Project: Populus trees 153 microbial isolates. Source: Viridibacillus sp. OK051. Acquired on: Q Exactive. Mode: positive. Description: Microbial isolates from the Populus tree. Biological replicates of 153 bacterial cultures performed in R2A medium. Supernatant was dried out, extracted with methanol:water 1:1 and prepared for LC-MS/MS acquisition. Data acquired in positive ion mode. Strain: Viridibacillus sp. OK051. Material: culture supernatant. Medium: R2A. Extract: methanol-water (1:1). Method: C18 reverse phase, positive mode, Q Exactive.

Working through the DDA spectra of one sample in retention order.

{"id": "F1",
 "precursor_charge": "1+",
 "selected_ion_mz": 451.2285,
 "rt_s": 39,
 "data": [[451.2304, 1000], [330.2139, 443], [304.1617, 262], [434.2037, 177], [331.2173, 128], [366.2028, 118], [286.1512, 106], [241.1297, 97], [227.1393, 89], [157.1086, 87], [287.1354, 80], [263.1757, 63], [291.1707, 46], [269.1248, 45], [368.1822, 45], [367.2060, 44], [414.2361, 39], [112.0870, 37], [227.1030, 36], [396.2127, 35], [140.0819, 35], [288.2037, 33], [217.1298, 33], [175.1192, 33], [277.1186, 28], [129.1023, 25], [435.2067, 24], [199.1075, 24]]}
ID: C20H31N6O6+; most likely C20H30N6O6 as [M+H]+. No structure assigned. Confidence 0.99.
Peak formulas, by exact mass: 112.0870 C5H10N3+ | 140.0819 C6H10N3O+ | 157.1086 C6H13N4O+ | 175.1192 C6H15N4O2+ | 199.1075 C9H15N2O3+ | 217.1298 C8H17N4O3+ | 227.1030 C10H15N2O4+ | 227.1393 C11H19N2O3+ | 241.1297 C10H17N4O3+ | 263.1757 C15H23N2O2+ | 269.1248 C11H17N4O4+ | 277.1186 C14H17N2O4+ | 286.1512 C11H20N5O4+ | 287.1354 C11H19N4O5+ | 288.2037 C12H26N5O3+ | 291.1707 C16H23N2O3+ | 304.1617 C11H22N5O5+ | 330.2139 C14H28N5O4+ | 366.2028 C18H28N3O5+ | 368.1822 C17H26N3O6+ | 396.2127 C19H30N3O6+ | 434.2037 C20H28N5O6+ | 451.2304 C20H31N6O6+ precursor
Structure candidates for C20H30N6O6 [M+H]+, most likely first: Arg-Glu-Phe, NC(N)=NCCCC(N)C(=O)NC(CCC(=O)O)C(=O)NC(Cc1ccccc1)C(=O)O, p=49% | other, p=51%

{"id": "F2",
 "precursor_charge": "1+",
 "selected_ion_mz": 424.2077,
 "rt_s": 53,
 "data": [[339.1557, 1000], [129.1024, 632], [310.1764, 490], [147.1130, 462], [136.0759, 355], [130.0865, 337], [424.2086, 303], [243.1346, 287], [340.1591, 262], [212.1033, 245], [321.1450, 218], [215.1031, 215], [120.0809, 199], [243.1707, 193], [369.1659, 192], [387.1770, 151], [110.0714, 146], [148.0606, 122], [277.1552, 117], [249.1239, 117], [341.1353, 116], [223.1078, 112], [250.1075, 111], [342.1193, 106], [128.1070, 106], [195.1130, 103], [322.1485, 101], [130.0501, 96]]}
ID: C20H30N3O7+; most likely C20H29N3O7 as [M+H]+. No structure assigned. Confidence 0.97.
Peak formulas, by exact mass: 110.0714 C5H8N3+ | 128.1070 C7H14NO+ | 130.0501 C5H8NO3+ | 130.0865 C6H12NO2+ | 147.1130 C6H15N2O2+ | 148.0606 C5H10NO4+ | 195.1130 C10H15N2O2+ | 212.1033 C9H14N3O3+ | 215.1031 C9H15N2O4+ | 223.1078 C11H15N2O3+ | 243.1346 C11H19N2O4+ | 243.1707 C12H23N2O3+ | 249.1239 C13H17N2O3+ | 250.1075 C13H16NO4+ | 277.1552 C15H21N2O3+ | 310.1764 C15H24N3O4+ | 321.1450 C16H21N2O5+ | 339.1557 C16H23N2O6+ | 341.1353 C15H21N2O7+ | 369.1659 C17H25N2O7+ | 424.2086 C20H30N3O7+ precursor

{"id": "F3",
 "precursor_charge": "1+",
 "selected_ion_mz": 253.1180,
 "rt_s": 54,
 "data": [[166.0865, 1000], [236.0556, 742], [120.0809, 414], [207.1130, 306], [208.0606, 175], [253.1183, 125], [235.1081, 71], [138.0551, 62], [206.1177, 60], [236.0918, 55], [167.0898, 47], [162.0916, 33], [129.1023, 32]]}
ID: The ion is C12H17N2O4+. Confidence 1.00.
Peak formulas, by exact mass: 138.0551 C7H8NO2+ | 166.0865 C9H12NO2+ | 207.1130 C11H15N2O2+ | 208.0606 C10H10NO4+ | 235.1081 C12H15N2O3+ | 236.0918 C12H14NO4+ | 253.1183 C12H17N2O4+ precursor

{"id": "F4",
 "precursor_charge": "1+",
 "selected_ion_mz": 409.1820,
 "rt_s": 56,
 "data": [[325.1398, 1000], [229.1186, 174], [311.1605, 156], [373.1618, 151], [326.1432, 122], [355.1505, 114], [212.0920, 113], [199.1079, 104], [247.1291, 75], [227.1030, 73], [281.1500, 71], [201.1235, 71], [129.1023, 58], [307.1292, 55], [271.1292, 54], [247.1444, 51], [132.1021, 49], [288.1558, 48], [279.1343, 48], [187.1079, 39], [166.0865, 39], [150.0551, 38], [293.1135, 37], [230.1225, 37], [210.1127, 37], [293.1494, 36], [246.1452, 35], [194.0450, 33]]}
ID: C16H29N2O10+; most likely C16H28N2O10 as [M+H]+. No structure assigned. Confidence 0.76.
Peak formulas, by exact mass: 132.1021 C6H14NO2+ | 199.1079 C9H15N2O3+ | 201.1235 C9H17N2O3+ | 212.0920 C10H14NO4+ | 227.1030 C10H15N2O4+ | 229.1186 C10H17N2O4+ | 247.1291 C10H19N2O5+ | 247.1444 C14H19N2O2+ | 271.1292 C12H19N2O5+ | 279.1343 C14H19N2O4+ | 281.1500 C14H21N2O4+ | 307.1292 C15H19N2O5+ | 311.1605 C15H23N2O5+ | 325.1398 C15H21N2O6+ | 355.1505 C16H23N2O7+ | 373.1618 C16H25N2O8+

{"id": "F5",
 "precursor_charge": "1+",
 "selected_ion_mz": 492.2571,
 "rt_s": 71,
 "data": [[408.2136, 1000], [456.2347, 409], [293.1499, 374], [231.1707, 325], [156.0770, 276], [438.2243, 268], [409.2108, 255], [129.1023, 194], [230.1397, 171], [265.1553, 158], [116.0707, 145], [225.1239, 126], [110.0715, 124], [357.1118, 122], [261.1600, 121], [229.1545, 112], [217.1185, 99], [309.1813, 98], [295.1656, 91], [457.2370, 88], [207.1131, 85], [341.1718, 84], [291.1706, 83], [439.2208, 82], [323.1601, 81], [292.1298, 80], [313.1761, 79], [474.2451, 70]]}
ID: C21H38N3O10+; most likely C21H37N3O10 as [M+H]+. No structure assigned. Confidence 0.92.
Peak formulas, by exact mass: 110.0715 C5H8N3+ | 116.0707 C5H10NO2+ | 156.0770 C6H10N3O2+ | 207.1131 C11H15N2O2+ | 217.1185 C9H17N2O4+ | 225.1239 C11H17N2O3+ | 229.1545 C11H21N2O3+ | 230.1397 C11H20NO4+ | 231.1707 C11H23N2O3+ | 261.1600 C15H21N2O2+ | 265.1553 C14H21N2O3+ | 295.1656 C15H23N2O4+ | 309.1813 C16H25N2O4+ | 313.1761 C15H25N2O5+ | 341.1718 C16H25N2O6+ | 408.2136 C20H30N3O6+ | 438.2243 C21H32N3O7+ | 456.2347 C21H34N3O8+ | 474.2451 C21H36N3O9+

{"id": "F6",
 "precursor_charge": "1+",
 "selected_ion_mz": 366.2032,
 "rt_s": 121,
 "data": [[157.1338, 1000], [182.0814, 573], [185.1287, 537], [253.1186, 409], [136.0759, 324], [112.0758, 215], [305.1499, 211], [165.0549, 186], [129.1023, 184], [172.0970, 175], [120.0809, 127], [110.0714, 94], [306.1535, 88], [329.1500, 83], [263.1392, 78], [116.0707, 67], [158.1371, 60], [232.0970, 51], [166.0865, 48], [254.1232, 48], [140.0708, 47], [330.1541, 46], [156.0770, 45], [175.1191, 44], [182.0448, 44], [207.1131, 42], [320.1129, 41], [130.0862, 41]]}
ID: C18H28N3O5+; most likely C18H27N3O5 as [M+H]+. No structure assigned. Class: Polypeptides. Confidence 0.99.
Peak formulas, by exact mass: 110.0714 C5H8N3+ | 112.0758 C6H10NO+ | 116.0707 C5H10NO2+ | 130.0862 C6H12NO2+ | 140.0708 C7H10NO2+ | 156.0770 C6H10N3O2+ | 157.1338 C8H17N2O+ | 165.0549 C9H9O3+ | 166.0865 C9H12NO2+ | 172.0970 C8H14NO3+ | 182.0448 C8H8NO4+ | 182.0814 C9H12NO3+ | 185.1287 C9H17N2O2+ | 207.1131 C11H15N2O2+ | 232.0970 C13H14NO3+ | 253.1186 C12H17N2O4+ | 263.1392 C14H19N2O3+ | 305.1499 C16H21N2O4+

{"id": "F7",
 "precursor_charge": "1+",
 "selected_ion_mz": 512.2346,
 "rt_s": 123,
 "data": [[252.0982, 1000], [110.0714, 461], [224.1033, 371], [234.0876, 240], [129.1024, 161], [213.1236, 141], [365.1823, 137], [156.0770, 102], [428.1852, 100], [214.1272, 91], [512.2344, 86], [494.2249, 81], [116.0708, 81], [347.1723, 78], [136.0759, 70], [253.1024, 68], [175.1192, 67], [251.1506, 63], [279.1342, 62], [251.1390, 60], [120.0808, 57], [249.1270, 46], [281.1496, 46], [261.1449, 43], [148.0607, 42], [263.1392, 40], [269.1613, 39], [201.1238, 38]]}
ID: C22H34N5O9+; most likely C22H33N5O9 as [M+H]+. No structure assigned. Confidence 0.95.
Peak formulas, by exact mass: 110.0714 C5H8N3+ | 116.0708 C5H10NO2+ | 148.0607 C5H10NO4+ | 156.0770 C6H10N3O2+ | 175.1192 C6H15N4O2+ | 213.1236 C10H17N2O3+ | 224.1033 C10H14N3O3+ | 234.0876 C11H12N3O3+ | 249.1270 C18H17O+ | 251.1390 C13H19N2O3+ | 251.1506 C12H19N4O2+ | 252.0982 C11H14N3O4+ | 261.1449 C11H21N2O5+ | 279.1342 C14H19N2O4+ | 281.1496 C14H21N2O4+ | 347.1723 C17H23N4O4+ | 494.2249 C22H32N5O8+ | 512.2344 C22H34N5O9+ precursor

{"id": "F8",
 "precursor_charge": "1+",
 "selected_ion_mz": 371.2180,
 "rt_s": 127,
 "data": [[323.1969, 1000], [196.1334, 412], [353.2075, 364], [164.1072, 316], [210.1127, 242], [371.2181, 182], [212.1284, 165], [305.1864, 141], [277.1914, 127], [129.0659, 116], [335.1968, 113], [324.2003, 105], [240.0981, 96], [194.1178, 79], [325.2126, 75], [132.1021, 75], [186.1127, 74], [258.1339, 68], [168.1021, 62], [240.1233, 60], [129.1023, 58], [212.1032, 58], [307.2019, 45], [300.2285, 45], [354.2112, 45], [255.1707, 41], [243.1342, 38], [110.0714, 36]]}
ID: The ion is C18H31N2O6+. Confidence 0.99.
Peak formulas, by exact mass: 129.0659 C5H9N2O2+ | 132.1021 C6H14NO2+ | 164.1072 C10H14NO+ | 168.1021 C9H14NO2+ | 186.1127 C9H16NO3+ | 194.1178 C11H16NO2+ | 196.1334 C11H18NO2+ | 210.1127 C11H16NO3+ | 212.1284 C11H18NO3+ | 240.1233 C12H18NO4+ | 255.1707 C13H23N2O3+ | 258.1339 C12H20NO5+ | 277.1914 C16H25N2O2+ | 305.1864 C17H25N2O3+ | 307.2019 C17H27N2O3+ | 323.1969 C17H27N2O4+ | 325.2126 C17H29N2O4+ | 335.1968 C18H27N2O4+ | 353.2075 C18H29N2O5+ | 371.2181 C18H31N2O6+ precursor

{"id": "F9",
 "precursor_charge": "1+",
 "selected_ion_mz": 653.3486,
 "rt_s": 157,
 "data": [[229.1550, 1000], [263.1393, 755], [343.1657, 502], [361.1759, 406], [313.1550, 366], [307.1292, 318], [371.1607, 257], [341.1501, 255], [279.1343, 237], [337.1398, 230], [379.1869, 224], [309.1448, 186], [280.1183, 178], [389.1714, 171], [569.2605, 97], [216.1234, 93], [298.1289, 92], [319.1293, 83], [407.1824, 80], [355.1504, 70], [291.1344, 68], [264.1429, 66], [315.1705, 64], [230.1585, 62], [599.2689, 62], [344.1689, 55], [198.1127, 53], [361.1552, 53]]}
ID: No annotation.

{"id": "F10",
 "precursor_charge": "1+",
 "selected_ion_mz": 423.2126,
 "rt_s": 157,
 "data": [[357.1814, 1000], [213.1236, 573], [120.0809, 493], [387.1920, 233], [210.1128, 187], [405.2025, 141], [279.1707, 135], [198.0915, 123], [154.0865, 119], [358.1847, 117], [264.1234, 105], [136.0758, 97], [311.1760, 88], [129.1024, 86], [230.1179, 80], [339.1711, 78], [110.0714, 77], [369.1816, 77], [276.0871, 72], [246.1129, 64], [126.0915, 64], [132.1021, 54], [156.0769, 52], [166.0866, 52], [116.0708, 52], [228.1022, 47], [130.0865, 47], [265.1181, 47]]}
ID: C21H31N2O7+; most likely C21H30N2O7 as [M+H]+. No structure assigned. Confidence 0.92.
Peak formulas, by exact mass: 116.0708 C5H10NO2+ | 126.0915 C7H12NO+ | 130.0865 C6H12NO2+ | 132.1021 C6H14NO2+ | 154.0865 C8H12NO2+ | 166.0866 C9H12NO2+ | 198.0915 C13H12NO+ | 210.1128 C11H16NO3+ | 213.1236 C10H17N2O3+ | 228.1022 C14H14NO2+ | 230.1179 C14H16NO2+ | 246.1129 C14H16NO3+ | 264.1234 C14H18NO4+ | 265.1181 C13H17N2O4+ | 276.0871 C14H14NO5+ | 279.1707 C15H23N2O3+ | 311.1760 C19H23N2O2+ | 339.1711 C20H23N2O3+ | 357.1814 C20H25N2O4+ | 369.1816 C21H25N2O4+ | 387.1920 C21H27N2O5+ | 405.2025 C21H29N2O6+

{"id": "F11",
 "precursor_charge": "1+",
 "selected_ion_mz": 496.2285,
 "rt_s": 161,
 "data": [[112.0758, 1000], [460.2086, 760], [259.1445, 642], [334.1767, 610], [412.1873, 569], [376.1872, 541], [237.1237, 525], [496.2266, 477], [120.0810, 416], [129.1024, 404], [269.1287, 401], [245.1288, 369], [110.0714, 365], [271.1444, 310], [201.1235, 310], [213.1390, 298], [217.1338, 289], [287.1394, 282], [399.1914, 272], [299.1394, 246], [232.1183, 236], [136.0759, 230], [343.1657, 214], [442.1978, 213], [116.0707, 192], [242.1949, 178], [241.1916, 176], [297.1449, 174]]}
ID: C23H34N3O9+; most likely C23H33N3O9 as [M+H]+. No structure assigned. Class: Carboxylic acids and derivatives. Confidence 0.94.
Peak formulas, by exact mass: 110.0714 C5H8N3+ | 112.0758 C6H10NO+ | 116.0707 C5H10NO2+ | 201.1235 C9H17N2O3+ | 213.1390 C14H17N2+ | 217.1338 C13H17N2O+ | 232.1183 C10H18NO5+ | 237.1237 C12H17N2O3+ | 241.1916 C13H25N2O2+ | 245.1288 C14H17N2O2+ | 259.1445 C15H19N2O2+ | 269.1287 C16H17N2O2+ | 271.1444 C16H19N2O2+ | 287.1394 C16H19N2O3+ | 297.1449 C14H21N2O5+ | 299.1394 C17H19N2O3+ | 334.1767 C17H24N3O4+ | 343.1657 C19H23N2O4+ | 376.1872 C19H26N3O5+ | 399.1914 C22H27N2O5+ | 412.1873 C22H26N3O5+ | 442.1978 C23H28N3O6+ | 460.2086 C23H30N3O7+ | 496.2266 C23H34N3O9+ precursor

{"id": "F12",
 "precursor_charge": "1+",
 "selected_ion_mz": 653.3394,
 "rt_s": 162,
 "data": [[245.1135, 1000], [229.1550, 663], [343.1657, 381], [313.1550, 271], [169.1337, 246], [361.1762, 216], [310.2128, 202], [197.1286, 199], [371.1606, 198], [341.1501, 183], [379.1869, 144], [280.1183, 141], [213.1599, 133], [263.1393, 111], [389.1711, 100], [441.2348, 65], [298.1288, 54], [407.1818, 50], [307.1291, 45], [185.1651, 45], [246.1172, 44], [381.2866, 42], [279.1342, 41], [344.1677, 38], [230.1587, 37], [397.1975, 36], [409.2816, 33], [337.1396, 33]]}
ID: C31H49N4O11+; most likely C31H48N4O11 as [M+H]+. No structure assigned. Confidence 0.90.
Peak formulas, by exact mass: 169.1337 C9H17N2O+ | 185.1651 C10H21N2O+ | 197.1286 C10H17N2O2+ | 213.1599 C11H21N2O2+ | 229.1550 C11H21N2O3+ | 245.1135 C10H17N2O5+ | 263.1393 C14H19N2O3+ | 279.1342 C14H19N2O4+ | 280.1183 C14H18NO5+ | 298.1288 C14H20NO6+ | 307.1291 C15H19N2O5+ | 310.2128 C16H28N3O3+ | 313.1550 C18H21N2O3+ | 341.1501 C19H21N2O4+ | 343.1657 C19H23N2O4+ | 361.1762 C19H25N2O5+ | 371.1606 C20H23N2O5+ | 379.1869 C19H27N2O6+ | 389.1711 C20H25N2O6+ | 407.1818 C20H27N2O7+
